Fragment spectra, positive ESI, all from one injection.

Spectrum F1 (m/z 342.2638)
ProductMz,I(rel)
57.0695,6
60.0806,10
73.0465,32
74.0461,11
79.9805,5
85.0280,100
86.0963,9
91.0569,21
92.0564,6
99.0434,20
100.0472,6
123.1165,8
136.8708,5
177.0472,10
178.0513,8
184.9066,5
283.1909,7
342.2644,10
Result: CAR 12:1, C19H35NO4, [M+H]+; acylcarnitine by its class-specific fragments. Double-bond position and branching are not determined. Observed at 10.8 min.
Fragment ions: 342.2644 precursor; 123.1165 C9H15+; 99.0434 C5H7O2+; 86.0963 C5H12N+; 85.0280 C4H5O2+; 60.0806 C3H10N+; 57.0695 C4H9+

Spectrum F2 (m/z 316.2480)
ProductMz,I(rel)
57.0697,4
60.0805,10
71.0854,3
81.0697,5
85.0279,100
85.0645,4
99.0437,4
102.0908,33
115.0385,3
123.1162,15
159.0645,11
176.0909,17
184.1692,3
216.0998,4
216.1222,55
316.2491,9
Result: Composition C17H34NO4+; not identified further. Likely class: Fatty Acyls. Observed at 11.2 min.
Fragment ions: 316.2491 precursor; 216.1222 C10H18NO4+; 176.0909 C7H14NO4+; 159.0645 C7H11O4+; 123.1162 C9H15+; 102.0908 C5H12NO+; 85.0645 C5H9O+; 85.0279 C4H5O2+; 81.0697 C6H9+; 60.0805 C3H10N+; 57.0697 C4H9+

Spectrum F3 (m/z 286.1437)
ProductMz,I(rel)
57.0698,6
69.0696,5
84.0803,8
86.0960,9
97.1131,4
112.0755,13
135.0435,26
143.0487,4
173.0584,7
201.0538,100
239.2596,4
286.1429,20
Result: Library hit: Piperine; C17H19NO3; [M+H]+; O=C(C=CC=Cc1ccc2c(c1)OCO2)N1CCCCC1. No standard was run, so an isomer is possible. Class: Alkaloids and derivatives. Observed at 10.4 min.
Fragment ions: 286.1429 precursor; 201.0538 C12H9O3+ (C5H11N lost); 173.0584 C11H9O2+; 143.0487 C10H7O+; 135.0435 C8H7O2+; 112.0755 C6H10NO+; 86.0960 C5H12N+; 84.0803 C5H10N+ tetrahydropyridinium (piperidine type); 69.0696 C5H9+

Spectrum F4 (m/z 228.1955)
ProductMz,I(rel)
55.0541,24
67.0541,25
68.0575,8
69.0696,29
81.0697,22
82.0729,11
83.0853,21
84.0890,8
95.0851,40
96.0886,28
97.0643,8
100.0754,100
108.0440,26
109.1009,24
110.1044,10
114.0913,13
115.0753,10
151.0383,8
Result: Composition C13H26NO2+; not identified further. Observed at 10.3 min.
Fragment ions: 115.0753 C6H11O2+; 114.0913 C6H12NO+; 109.1009 C8H13+; 100.0754 C5H10NO+; 97.0643 C6H9O+; 95.0851 C7H11+; 83.0853 C6H11+; 81.0697 C6H9+; 69.0696 C5H9+; 67.0541 C5H7+; 55.0541 C4H7+

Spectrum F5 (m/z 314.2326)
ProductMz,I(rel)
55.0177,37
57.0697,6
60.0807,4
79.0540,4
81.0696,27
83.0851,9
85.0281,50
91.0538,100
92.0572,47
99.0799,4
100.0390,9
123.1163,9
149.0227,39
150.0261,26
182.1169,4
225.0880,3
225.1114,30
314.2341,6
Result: Level 3: CAR 10:1 | C17H31NO4 | [M+H]+. Observed at 10.2 min.
Fragment ions: 314.2341 precursor; 182.1169 C10H16NO2+; 123.1163 C9H15+; 100.0390 C4H6NO2+; 99.0799 C6H11O+; 91.0538 C7H7+; 85.0281 C4H5O2+; 83.0851 C6H11+; 81.0696 C6H9+; 57.0697 C4H9+; 55.0177 C3H3O+

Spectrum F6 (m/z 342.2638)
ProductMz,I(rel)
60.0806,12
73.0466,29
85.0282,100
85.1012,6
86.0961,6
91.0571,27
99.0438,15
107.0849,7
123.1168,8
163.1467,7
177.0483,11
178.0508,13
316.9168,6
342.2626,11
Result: Composition C19H36NO4+; not identified further. Likely class: Fatty Acyls. Observed at 11.2 min.
Fragment ions: 342.2626 precursor; 123.1168 C9H15+; 107.0849 C8H11+; 99.0438 C5H7O2+; 86.0961 C5H12N+; 85.1012 C6H13+; 85.0282 C4H5O2+; 60.0806 C3H10N+

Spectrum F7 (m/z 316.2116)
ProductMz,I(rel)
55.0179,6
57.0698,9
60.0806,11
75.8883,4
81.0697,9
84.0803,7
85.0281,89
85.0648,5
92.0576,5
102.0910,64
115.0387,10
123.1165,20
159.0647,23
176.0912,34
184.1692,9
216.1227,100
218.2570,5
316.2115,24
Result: [M+H]+ of CAR 9:1;O, C16H29NO5 (rule-based lipid annotation). Observed at 10.8 min.
Fragment ions: 316.2115 precursor; 216.1227 C10H18NO4+; 184.1692 C11H22NO+; 176.0912 C7H14NO4+; 159.0647 C7H11O4+; 123.1165 C9H15+; 115.0387 C5H7O3+; 102.0910 C5H12NO+; 85.0648 C5H9O+; 85.0281 C4H5O2+; 84.0803 C5H10N+; 81.0697 C6H9+; 60.0806 C3H10N+; 57.0698 C4H9+; 55.0179 C3H3O+

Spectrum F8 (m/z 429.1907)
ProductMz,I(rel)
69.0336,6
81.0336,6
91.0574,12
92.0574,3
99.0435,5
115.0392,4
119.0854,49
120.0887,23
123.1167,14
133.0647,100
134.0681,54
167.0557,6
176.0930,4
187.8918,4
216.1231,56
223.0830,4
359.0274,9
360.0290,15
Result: Composition C24H29O7+; not identified further. This ion alone may not settle the call. Observed at 11.1 min.
Fragment ions: 133.0647 C9H9O+; 123.1167 C9H15+; 119.0854 C9H11+; 99.0435 C5H7O2+; 81.0336 C5H5O+; 69.0336 C4H5O+

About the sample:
Species: Homo sapiens
MS platform: Orbitrap Eclipse
Material: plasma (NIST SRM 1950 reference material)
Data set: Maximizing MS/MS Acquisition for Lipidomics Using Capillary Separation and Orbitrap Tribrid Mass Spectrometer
